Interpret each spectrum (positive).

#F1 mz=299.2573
strong (>30%): 57.0706 [C4H9+] 67.0548 [C5H7+] 69.0704 [C5H9+] 71.0861 [C5H11+] 81.0703 [C6H9+] 83.0859 [C6H11+] 95.0858 [C7H11+] 97.1014 [C7H13+] 109.1013 [C8H13+ (loss of C10H22O3)] 123.1167
medium (5-30%): 55.0549 [C4H7+] 85.1016 [C6H13+] 111.1169 [C8H15+ (loss of C10H20O3)] 141.1271 [C9H17O+ (loss of C9H18O2)]
Annotation: The ion is C18H35O3+. Likely class: Fatty Acyls. Confidence 1.00. It comes off at 5.1 min.

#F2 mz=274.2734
strong (>30%): 274.2735 [precursor]
medium (5-30%): 55.0549 [C4H7+] 57.0706 [C4H9+] 69.0705 [C5H9+] 71.0861 [C5H11+] 81.0704 [C6H9+ (loss of C10H27NO2)] 83.0860 [C6H11+ (loss of C10H25NO2)] 88.0761 95.0858 [C7H11+ (loss of C9H25NO2)] 97.1014 [C7H13+ (loss of C9H23NO2)] 106.0864
weak (<5%): 109.1014 [C8H13+ (loss of C8H23NO2)] 111.1169 [C8H15+ (loss of C8H21NO2)] 256.2629 [C16H34NO+ (loss of H2O)]
Annotation: The ion is C16H36NO2+. Confidence 0.99. It comes off at 4.9 min.

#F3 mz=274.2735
strong (>30%): 274.2733 [precursor]
medium (5-30%): 83.0859 [C6H11+ (loss of C10H25NO2)] 88.0760 106.0864 256.2629 [C16H34NO+ (loss of H2O)]
weak (<5%): 55.0549 [C4H7+] 57.0706 [C4H9+] 69.0704 [C5H9+] 70.0656 81.0703 [C6H9+ (loss of C10H27NO2)] 95.0858 [C7H11+ (loss of C9H25NO2)] 101.0963 [C6H13O+ (loss of C10H23NO)] 102.0915 226.2524 [C15H32N+ (loss of CH4O2)]
Annotation: The ion is C16H36NO2+. Confidence 1.00. It comes off at 4.6 min.

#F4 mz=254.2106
strong (>30%): 57.0706 [C4H9+ (loss of C11H19NO2)] 71.0861 [C5H11+ (loss of C10H17NO2)] 99.0807 [C6H11O+ (loss of C9H17NO)] 123.0804 [C8H11O+ (loss of C7H17NO)] 137.0959 [C9H13O+ (loss of C6H15NO)]
medium (5-30%): 67.0548 [C5H7+ (loss of C10H21NO2)] 81.0703 [C6H9+ (loss of C9H19NO2)] 85.0652 [C5H9O+ (loss of C10H19NO)] 93.0702 [C7H9+ (loss of C8H19NO2)] 95.0858 [C7H11+ (loss of C8H17NO2)] 107.0857 [C8H11+ (loss of C7H17NO2)] 109.1013 [C8H13+ (loss of C7H15NO2)] 121.1012 237.1844 [C15H25O2+ (loss of NH3)]
Annotation: Ion C15H28NO2+, likely [M+NH4]+ of C15H24O2; structure open. Confidence 0.98. It comes off at 5.2 min.

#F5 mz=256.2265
strong (>30%): 67.0548 [C5H7+ (loss of C10H23NO2)] 69.0704 [C5H9+ (loss of C10H21NO2)] 81.0703 [C6H9+ (loss of C9H21NO2)] 83.0859 [C6H11+ (loss of C9H19NO2)] 95.0858 [C7H11+ (loss of C8H19NO2)] 97.1014 [C7H13+ (loss of C8H17NO2)] 109.1013 [C8H13+ (loss of C7H17NO2)] 111.1169 [C8H15+ (loss of C7H15NO2)] 121.1011 203.1790 [C15H23+ (loss of 2 H2O + NH3)] 221.1895 [C15H25O+ (loss of H2O + NH3)]
medium (5-30%): 55.0549 [C4H7+] 123.1167 240.0961
Annotation: The ion is C15H30NO2+. Confidence 1.00. It comes off at 4.7 min.

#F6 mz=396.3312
strong (>30%): 89.0601 [C4H9O2+] 133.0858 [C6H13O3+] 239.1484 [C10H23O6+ (loss of C10H23N)] 379.3132
medium (5-30%): 57.0706 [C4H9+] 71.0861 [C5H11+] 85.0652 [C5H9O+] 85.1016 [C6H13+] 90.0634 177.1118 [C8H17O4+] 195.1223 [C8H19O5+] 240.1518 380.3158
weak (<5%): 134.0891
Annotation: Ion C20H46NO6+, likely [M+NH4]+ of C20H42O6; structure open. Likely class: Organooxygen compounds. Confidence 0.95. It comes off at 5.2 min.
Possible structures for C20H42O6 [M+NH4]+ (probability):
  2-[2-[2-[2-(2-decoxyethoxy)ethoxy]ethoxy]ethoxy]ethanol, CCCCCCCCCCOCCOCCOCCOCCOCCO, p=52%
  CCCCC(C)CCCCOCCOCCOCCOCCOCCO, p=6%
  CCCCCCC(C)CCOCCOCCOCCOCCOCCO, p=5%
  CC(C)CCCCCCCOCCOCCOCCOCCOCCO, p=4%
  CCCCCC(C)CCCOCCOCCOCCOCCOCCO, p=4%
  something else, p=29%

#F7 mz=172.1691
strong (>30%): 172.1693 [precursor]
medium (5-30%): 57.0706 [C4H9+ (loss of C6H13NO)] 74.0606 [C3H8NO+ (loss of C7H14)] 88.0761 [C4H10NO+ (loss of C6H12)] 100.1123 [C6H14N+ (loss of C4H8O)] 102.0916 [C5H12NO+ (loss of C5H10)] 142.1463
weak (<5%): 60.0451 [C2H6NO+ (loss of C8H16)] 67.0548 [C5H7+ (loss of C5H15NO)] 69.0704 [C5H9+ (loss of C5H13NO)] 71.0861 [C5H11+ (loss of C5H11NO)] 109.1013 [C8H13+ (loss of C2H9NO)] 116.1071 [C6H14NO+ (loss of C4H8)] 128.1433 [C8H18N+ (loss of C2H4O)]
Annotation: Ion C10H22NO+, likely [M+H]+ of C10H21NO; structure open. Confidence 0.92. It comes off at 4.1 min.
Possible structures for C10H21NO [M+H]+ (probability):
  N,N-Dimethyloctanamide, CCCCCCCC(=O)N(C)C, p=8%
  N-pentylpentanamide, CCCCCNC(=O)CCCC, p=5%
  Decanamide, CCCCCCCCCC(N)=O, p=5%
  something else, p=82%

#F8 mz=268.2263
strong (>30%): 67.0548 [C5H7+] 81.0703 [C6H9+ (loss of C10H21NO2)] 83.0860 [C6H11+ (loss of C10H19NO2)] 95.0858 [C7H11+ (loss of C9H19NO2)] 109.1013 [C8H13+ (loss of C8H17NO2)] 121.1012 123.1168 251.2001 [C16H27O2+ (loss of NH3)]
medium (5-30%): 69.0704 [C5H9+ (loss of C11H21NO2)] 93.0702 [C7H9+ (loss of C9H21NO2)] 97.1014 [C7H13+ (loss of C9H17NO2)] 107.0857 [C8H11+ (loss of C8H19NO2)] 133.1010 [C10H13+ (loss of C6H17NO2)] 135.1167
Annotation: The ion is C16H30NO2+. Confidence 0.97. It comes off at 4.8 min.

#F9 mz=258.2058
strong (>30%): 69.0704 [C5H9+ (loss of C9H19NO3)] 83.0860 [C6H11+ (loss of C8H17NO3)] 95.0858 [C7H11+ (loss of C7H17NO3)] 97.1015 [C7H13+ (loss of C7H15NO3)] 194.1900 [C13H24N+ (loss of CH2O2 + H2O)] 240.1953 [C14H26NO2+ (loss of H2O)]
medium (5-30%): 57.0706 [C4H9+] 67.0548 [C5H7+ (loss of C9H21NO3)] 81.0703 [C6H9+ (loss of C8H19NO3)] 109.1014 [C8H13+ (loss of C6H15NO3)] 111.1170 [C8H15+ (loss of C6H13NO3)] 121.1011 223.1689 [C14H23O2+ (loss of H2O + NH3)] 241.1987
Annotation: The ion is C14H28NO3+. Confidence 0.99. It comes off at 4.0 min.

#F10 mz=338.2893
strong (>30%): 71.0861 [C5H11+] 89.0601 133.0857 195.1223 [C8H19O5+ (loss of C9H21N)]
medium (5-30%): 57.0706 [C4H9+] 85.1016 [C6H13+] 151.0962 [C6H15O4+ (loss of C11H25NO)] 177.1118 321.2627 322.2661
weak (<5%): 69.0704 [C5H9+] 90.0634 107.0704 [C4H11O3+] 196.1256
Annotation: Ion C17H40NO5+, likely [M+NH4]+ of C17H36O5; structure open. Likely class: Organooxygen compounds. Confidence 0.99. It comes off at 5.0 min.
Possible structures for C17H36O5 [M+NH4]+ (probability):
  2-[2-[2-(2-nonoxyethoxy)ethoxy]ethoxy]ethanol, CCCCCCCCCOCCOCCOCCOCCO, p=29%
  2-[2-[2-[2-(7-methyloctoxy)ethoxy]ethoxy]ethoxy]ethanol, CC(C)CCCCCCOCCOCCOCCOCCO, p=18%
  2-[2-[2-[2-(6-methyloctoxy)ethoxy]ethoxy]ethoxy]ethanol, CCC(C)CCCCCOCCOCCOCCOCCO, p=9%
  something else, p=44%

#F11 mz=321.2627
strong (>30%): 71.0861 [C5H11+] 89.0601 133.0858
medium (5-30%): 57.0706 [C4H9+] 69.0704 [C5H9+] 81.0703 [C6H9+] 83.0859 [C6H11+] 85.1016 [C6H13+] 95.0858 [C7H11+] 109.1013 [C8H13+] 111.1169 [C8H15+] 195.1224 [C8H19O5+ (loss of C9H18)] 199.1687 321.2601 [precursor]
Annotation: Ion C17H37O5+, likely [M+H]+ of C17H36O5; structure open. Likely class: Organooxygen compounds. Confidence 0.92. It comes off at 5.0 min.
Possible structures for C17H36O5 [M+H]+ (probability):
  2-[2-[2-(2-nonoxyethoxy)ethoxy]ethoxy]ethanol, CCCCCCCCCOCCOCCOCCOCCO, p=30%
  2-[2-[2-[2-(7-methyloctoxy)ethoxy]ethoxy]ethoxy]ethanol, CC(C)CCCCCCOCCOCCOCCOCCO, p=4%
  something else, p=66%

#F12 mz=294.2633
strong (>30%): 71.0861 [C5H11+] 89.0601 151.0962 [C6H15O4+ (loss of C9H21N)]
medium (5-30%): 57.0706 [C4H9+] 69.0704 [C5H9+] 85.1016 [C6H13+] 133.0858 152.0995 277.2155 277.2366
weak (<5%): 83.0860 90.0634 95.0858 [C7H11+ (loss of C8H25NO4)] 107.0704 [C4H11O3+ (loss of C11H25NO)]
Annotation: Ion C15H36NO4+, likely [M+NH4]+ of C15H32O4; structure open. Likely class: Organooxygen compounds. Confidence 0.97. It comes off at 5.0 min.
Possible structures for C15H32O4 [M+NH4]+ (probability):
  2-[2-(2-nonoxyethoxy)ethoxy]ethanol, CCCCCCCCCOCCOCCOCCO, p=49%
  2-[2-[2-(7-methyloctoxy)ethoxy]ethoxy]ethanol, CC(C)CCCCCCOCCOCCOCCO, p=4%
  2-[2-[2-(6-methyloctoxy)ethoxy]ethoxy]ethanol, CCC(C)CCCCCOCCOCCOCCO, p=4%
  something else, p=43%

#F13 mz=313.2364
strong (>30%): 67.0548 [C5H7+] 69.0704 [C5H9+] 81.0703 [C6H9+] 85.1015 [C6H13+] 93.0702 [C7H9+] 95.0858 [C7H11+] 107.0856 [C8H11+] 113.0961 [C7H13O+] 121.1011 139.1115 [C9H15O+ (loss of C9H18O3)] 147.1165 [C11H15+ (loss of C7H18O4)] 165.1270 [C11H17O+ (loss of C7H16O3)] 277.2155 [C18H29O2+ (loss of 2 H2O)] 295.2260
Annotation: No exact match. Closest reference: FA 18:1;O2 ([M+H-H2O]+ 297.2424), shifted by +15.9949 (+O). Ion formula C18H33O4+. Probably an extra oxygen (hydroxylated or oxidized form); the site is not known. The scaffold is a hypothesis. It comes off at 4.4 min.

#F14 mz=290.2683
strong (>30%): 242.2473 [C15H32NO+ (loss of CH4O2)] 290.2682 [precursor]
medium (5-30%): 56.0502 [C3H6N+] 74.0605 [C3H8NO+] 88.0760 [C4H10NO+] 122.0811 [C4H12NO3+ (loss of C12H24)] 243.2508
weak (<5%): 57.0705 [C4H9+] 58.0658 [C3H8N+] 60.0451 71.0861 [C5H11+] 86.0604 [C4H8NO+] 118.0863 [C5H12NO2+ (loss of C11H24O)] 272.2577
Annotation: Ion C16H36NO3+, likely [M+H]+ of C16H35NO3; structure open. Likely class: Organonitrogen compounds. Confidence 0.90. It comes off at 4.3 min.
Possible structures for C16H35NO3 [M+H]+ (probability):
  N,N-bis(2-hydroxyethyl)dodecan-1-amine oxide, CCCCCCCCCCCC[N+]([O-])(CCO)CCO, p=49%
  something else, p=51%

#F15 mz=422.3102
strong (>30%): 277.2156 [C18H29O2+ (loss of C3H15NO5)]
medium (5-30%): 81.0703 [C6H9+] 85.1016 [C6H13+] 95.0858 [C7H11+] 113.0962 [C7H13O+] 121.1012 139.1115 [C9H15O+] 151.1115 [C10H15O+] 165.1271 [C11H17O+] 278.2190 295.2261 [C18H31O3+ (loss of C3H13NO4)] 351.2522 369.2628 387.2733
Annotation: Ion C21H44NO7+, likely [M+NH4]+ of C21H40O7; structure open. Likely class: Fatty Acyls. Confidence 0.97. It comes off at 3.8 min.

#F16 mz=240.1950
strong (>30%): 57.0706 [C4H9+ (loss of C10H17NO2)] 85.0652 [C5H9O+ (loss of C9H17NO)] 123.0804 [C8H11O+ (loss of C6H15NO)]
medium (5-30%): 69.0705 [C5H9+ (loss of C9H17NO2)] 71.0861 [C5H11+ (loss of C9H15NO2)] 79.0547 [C6H7+ (loss of C8H19NO2)] 81.0703 [C6H9+ (loss of C8H17NO2)] 93.0702 [C7H9+ (loss of C7H17NO2)] 95.0858 [C7H11+ (loss of C7H15NO2)] 109.1013 [C8H13+ (loss of C6H13NO2)] 121.1012 124.0837 137.0959 [C9H13O+ (loss of C5H13NO)] 223.1689 [C14H23O2+ (loss of NH3)]
Annotation: Ion C14H26NO2+, likely [M+NH4]+ of C14H22O2; structure open. Confidence 0.98. It comes off at 4.9 min.

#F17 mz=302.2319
strong (>30%): 67.0548 [C5H7+] 81.0703 [C6H9+] 85.0652 [C5H9O+] 95.0858 [C7H11+] 113.0598 [C6H9O2+ (loss of C10H23NO2)] 131.0701 [C6H11O3+ (loss of C10H21NO)]
medium (5-30%): 57.0706 [C4H9+] 68.0581 95.0494 [C6H7O+] 114.0631 137.1322 [C10H17+ (loss of C6H15NO4)] 155.1427 [C10H19O+ (loss of C6H13NO3)] 267.1949 [C16H27O3+ (loss of H2O + NH3)] 285.2054 [C16H29O4+ (loss of NH3)]
Annotation: Ion C16H32NO4+, likely [M+NH4]+ of C16H28O4; structure open. Confidence 0.93. It comes off at 5.0 min.

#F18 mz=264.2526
strong (>30%): 57.0706 [C4H9+] 71.0861 [C5H11+ (loss of C9H23NO3)] 85.1016 [C6H13+ (loss of C8H21NO3)] 89.0601 107.0704 [C4H11O3+ (loss of C10H23N)]
medium (5-30%): 108.0738
weak (<5%): 72.0894 81.0703 86.1049 90.0634 95.0858 247.2261
Annotation: Ion C14H34NO3+, likely [M+NH4]+ of C14H30O3; structure open. Confidence 0.98. It comes off at 5.3 min.
Possible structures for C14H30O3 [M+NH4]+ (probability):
  2-(2-decoxyethoxy)ethanol, CCCCCCCCCCOCCOCCO, p=24%
  2-[2-(8-methylnonoxy)ethoxy]ethanol, CC(C)CCCCCCCOCCOCCO, p=8%
  2-[2-(7-methylnonoxy)ethoxy]ethanol, CCC(C)CCCCCCOCCOCCO, p=4%
  something else, p=64%

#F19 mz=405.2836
strong (>30%): 67.0549 [C5H7+] 69.0704 [C5H9+] 81.0703 [C6H9+] 95.0859 [C7H11+] 97.0650 [C6H9O+] 107.0857 [C8H11+] 109.1013 [C8H13+] 121.1012 123.0804 [C8H11O+] 125.0961 [C8H13O+] 139.1116 [C9H15O+] 277.2157 [C18H29O2+ (loss of C3H12O5)] 295.2263 [C18H31O3+ (loss of C3H10O4)]
medium (5-30%): 97.1014 [C7H13+]
Annotation: Ion C21H41O7+, likely [M+H]+ of C21H40O7; structure open. Likely class: Fatty Acyls. Confidence 0.94. It comes off at 4.0 min.

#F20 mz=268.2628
strong (>30%): 55.0549 [C4H7+] 57.0706 [C4H9+] 67.0548 [C5H7+] 69.0704 [C5H9+ (loss of C12H25NO)] 81.0703 [C6H9+ (loss of C11H25NO)] 83.0859 [C6H11+ (loss of C11H23NO)] 95.0858 [C7H11+ (loss of C10H23NO)] 97.1014 [C7H13+ (loss of C10H21NO)] 109.1013 [C8H13+ (loss of C9H21NO)] 121.1011 123.1168 226.2524 [C15H32N+ (loss of C2H2O)] 251.1999 268.2628 [precursor]
Annotation: The ion is C17H34NO+. Confidence 1.00. It comes off at 4.5 min.

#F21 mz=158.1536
strong (>30%): 102.0915 [C5H12NO+ (loss of C4H8)] 158.1536 [precursor]
medium (5-30%): 57.0706 [C4H9+ (loss of C5H11NO)]
weak (<5%): 97.0079 103.0949 106.9921 116.1070 125.0024 128.9506
Annotation: Ion C9H20NO+, likely [M+H]+ of C9H19NO; structure open. Confidence 0.96. It comes off at 4.0 min.

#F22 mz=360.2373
strong (>30%): 69.0341 [C4H5O+] 81.0703 [C6H9+] 95.0163 95.0858 [C7H11+] 97.0651 [C6H9O+] 99.0444 [C5H7O2+] 109.1013 [C8H13+] 121.1013 123.0805 [C8H11O+] 135.1168 137.0960 [C9H13O+] 139.1116 [C9H15O+] 289.1793 [C18H25O3+ (loss of H9NO3)] 307.1904 [C18H27O4+ (loss of 2 H2O + NH3)]
Annotation: Ion C18H34NO6+, likely [M+NH4]+ of C18H30O6; structure open. Confidence 0.94. It comes off at 3.8 min.

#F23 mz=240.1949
strong (>30%): 57.0706 [C4H9+ (loss of C10H17NO2)] 67.0548 [C5H7+ (loss of C9H19NO2)] 69.0704 [C5H9+ (loss of C9H17NO2)] 81.0703 [C6H9+ (loss of C8H17NO2)] 83.0860 [C6H11+ (loss of C8H15NO2)] 91.0546 [C7H7+ (loss of C7H19NO2)] 95.0858 [C7H11+ (loss of C7H15NO2)] 97.1014 [C7H13+ (loss of C7H13NO2)] 107.0857 [C8H11+ (loss of C6H15NO2)] 109.1013 [C8H13+ (loss of C6H13NO2)] 121.1012 223.1688 [C14H23O2+ (loss of NH3)]
medium (5-30%): 55.0550 [C4H7+ (loss of C10H19NO2)] 111.1169 [C8H15+ (loss of C6H11NO2)]
Annotation: The ion is C14H26NO2+. Confidence 0.99. It comes off at 4.0 min.

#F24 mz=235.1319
strong (>30%): 57.0706 [C4H9+ (loss of C10H10O3)] 179.0699 [C10H11O3+ (loss of C4H8)] 235.1324 [precursor]
medium (5-30%): 81.0703 [C6H9+ (loss of C8H10O3)] 85.0652 [C5H9O+ (loss of C9H10O2)] 95.0858 [C7H11+ (loss of C7H8O3)] 107.0857 [C8H11+ (loss of C6H8O3)] 113.0598 [C6H9O2+ (loss of C8H10O)] 121.1012 135.0802 [C9H11O+ (loss of C5H8O2)] 149.0595 [C9H9O2+ (loss of C5H10O)] 161.0593 [C10H9O2+ (loss of C4H10O)] 161.1321 [C12H17+ (loss of C2H2O3)] 165.0908 [C10H13O2+ (loss of C4H6O)]
Annotation: The ion is C14H19O3+. Confidence 1.00. It comes off at 3.9 min.

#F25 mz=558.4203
strong (>30%): 59.0498 [C3H7O+] 117.0911 [C6H13O2+]
medium (5-30%): 57.0342 [C3H5O+] 175.1326 [C9H19O3+]
weak (<5%): 60.0532 89.0601 [C4H9O2+ (*COC(C)CO)] 115.0754 [C6H11O2+] 118.0944 133.0858 233.1742
Annotation: PPG (9), CC(O)COC(C)COC(C)COC(C)COC(C)COC(C)COC(C)COC(C)COC(C)CO; C27H56O10, [M+NH4]+. No standard was run. Likely class: Organooxygen compounds. Confidence 0.97. It comes off at 4.2 min.
Possible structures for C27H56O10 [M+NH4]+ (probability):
  PPG (9), CC(O)COC(C)COC(C)COC(C)COC(C)COC(C)COC(C)COC(C)COC(C)CO, p=97%
  something else, p=3%

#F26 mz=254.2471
strong (>30%): 57.0706 [C4H9+ (loss of C12H23NO)] 69.0704 [C5H9+ (loss of C11H23NO)] 81.0703 [C6H9+ (loss of C10H23NO)] 83.0860 [C6H11+ (loss of C10H21NO)] 95.0858 [C7H11+ (loss of C9H21NO)] 97.1014 [C7H13+ (loss of C9H19NO)] 107.0857 [C8H11+ (loss of C8H21NO)] 109.1013 [C8H13+ (loss of C8H19NO)] 111.1169 [C8H15+ (loss of C8H17NO)] 121.1012 135.1167 195.1376 237.1844 254.2473 [precursor]
Annotation: The ion is C16H32NO+. Confidence 1.00. It comes off at 4.0 min.

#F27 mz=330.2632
strong (>30%): 81.0703 [C6H9+] 95.0858 [C7H11+] 109.1013 [C8H13+] 134.0962 238.1585
medium (5-30%): 57.0706 [C4H9+] 93.0701 [C7H9+] 107.0857 [C8H11+] 121.1011 123.0804 [C8H11O+] 123.1168 133.1010 [C10H13+ (loss of C8H23NO4)] 174.1272 [C12H16N+ (loss of C6H20O4)] 198.1272
Annotation: The ion is C18H36NO4+. Confidence 1.00. It comes off at 3.9 min.

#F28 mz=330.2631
strong (>30%): 95.0858 [C7H11+] 109.1013 [C8H13+] 121.1011 135.1166 191.1790
medium (5-30%): 57.0705 [C4H9+] 69.0704 [C5H9+] 81.0703 [C6H9+] 83.0859 [C6H11+] 93.0702 [C7H9+] 107.0857 [C8H11+] 149.1322 [C11H17+ (loss of C7H19NO4)] 153.1271 [C10H17O+ (loss of C8H19NO3)] 199.0961
Annotation: Ion C18H36NO4+, likely [M+NH4]+ of C18H32O4; structure open. Confidence 0.96. It comes off at 4.7 min.

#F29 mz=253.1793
strong (>30%): 57.0706 [C4H9+ (loss of C11H16O3)] 69.0704 [C5H9+ (loss of C10H16O3)] 81.0703 [C6H9+ (loss of C9H16O3)] 83.0859 [C6H11+ (loss of C9H14O3)] 95.0858 [C7H11+ (loss of C8H14O3)] 109.1013 [C8H13+ (loss of C7H12O3)] 121.1012 141.0543 [C7H9O3+ (loss of C8H16)] 197.1169 [C11H17O3+ (loss of C4H8)] 237.1843 253.1791 [precursor]
medium (5-30%): 67.0548 [C5H7+ (loss of C10H18O3)] 97.1015 [C7H13+ (loss of C8H12O3)] 135.1166
Annotation: Ion C15H25O3+, likely [M+H]+ of C15H24O3; structure open. Confidence 0.92. It comes off at 4.6 min.

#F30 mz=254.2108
strong (>30%): 57.0706 [C4H9+ (loss of C11H19NO2)] 67.0548 [C5H7+ (loss of C10H21NO2)] 69.0704 [C5H9+ (loss of C10H19NO2)] 81.0703 [C6H9+ (loss of C9H19NO2)] 83.0860 [C6H11+ (loss of C9H17NO2)] 95.0858 [C7H11+ (loss of C8H17NO2)] 97.1014 [C7H13+ (loss of C8H15NO2)] 107.0857 [C8H11+ (loss of C7H17NO2)] 109.1013 [C8H13+ (loss of C7H15NO2)] 121.1012 135.1166 208.2056 [C14H26N+ (loss of CH2O2)] 237.1844 [C15H25O2+ (loss of NH3)] 254.2108 [precursor]
Annotation: The ion is C15H28NO2+. Confidence 1.00. It comes off at 4.3 min.

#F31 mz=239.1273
strong (>30%): 57.0706 [C4H9+ (loss of C9H10O4)] 85.0652 [C5H9O+ (loss of C8H10O3)] 123.0804 [C8H11O+ (loss of C5H8O3)] 193.1220 [C12H17O2+ (loss of CH2O2)] 221.1168 [C13H17O3+ (loss of H2O)]
medium (5-30%): 83.0860 [C6H11+ (loss of C7H8O4)] 93.0702 [C7H9+ (loss of C6H10O4)] 95.0858 [C7H11+ (loss of C6H8O4)] 137.0595 [C8H9O2+ (loss of C5H10O2)] 137.0959 [C9H13O+ (loss of C4H6O3)] 165.0543 [C9H9O3+ (loss of C4H10O)] 194.1253 222.1201 239.1272 [precursor]
Annotation: The ion is C13H19O4+. Confidence 1.00. It comes off at 4.9 min.

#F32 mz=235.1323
strong (>30%): 57.0705 [C4H9+ (loss of C10H10O3)] 235.1323 [precursor]
medium (5-30%): 89.0600 151.0750 [C9H11O2+ (loss of C5H8O)] 161.0593 [C10H9O2+ (loss of C4H10O)] 175.1115 [C12H15O+ (loss of C2H4O2)] 179.0699 [C10H11O3+ (loss of C4H8)] 189.1270 [C13H17O+ (loss of CH2O2)] 217.1218 [C14H17O2+ (loss of H2O)]
weak (<5%): 85.0652 [C5H9O+ (loss of C9H10O2)] 93.0701 [C7H9+ (loss of C7H10O3)] 162.0677 [C10H10O2+•] 175.0750 [C11H11O2+ (loss of C3H8O)] 193.0856 [C11H13O3+ (loss of C3H6)]
Annotation: The ion is C14H19O3+. Confidence 1.00. It comes off at 4.4 min.

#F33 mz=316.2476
strong (>30%): 116.0706
medium (5-30%): 67.0548 [C5H7+] 81.0703 [C6H9+] 85.0652 [C5H9O+] 95.0858 [C7H11+] 106.0864 113.0598 [C6H9O2+] 117.0739 131.0701 [C6H11O3+ (loss of C11H23NO)] 134.0810
weak (<5%): 88.0761 95.0494 99.0443 109.1013 [C8H13+]
Annotation: The ion is C17H34NO4+. Confidence 1.00. It comes off at 5.3 min.

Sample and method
Acquired on: Q Exactive
Sample metadata: run type: blank
Project: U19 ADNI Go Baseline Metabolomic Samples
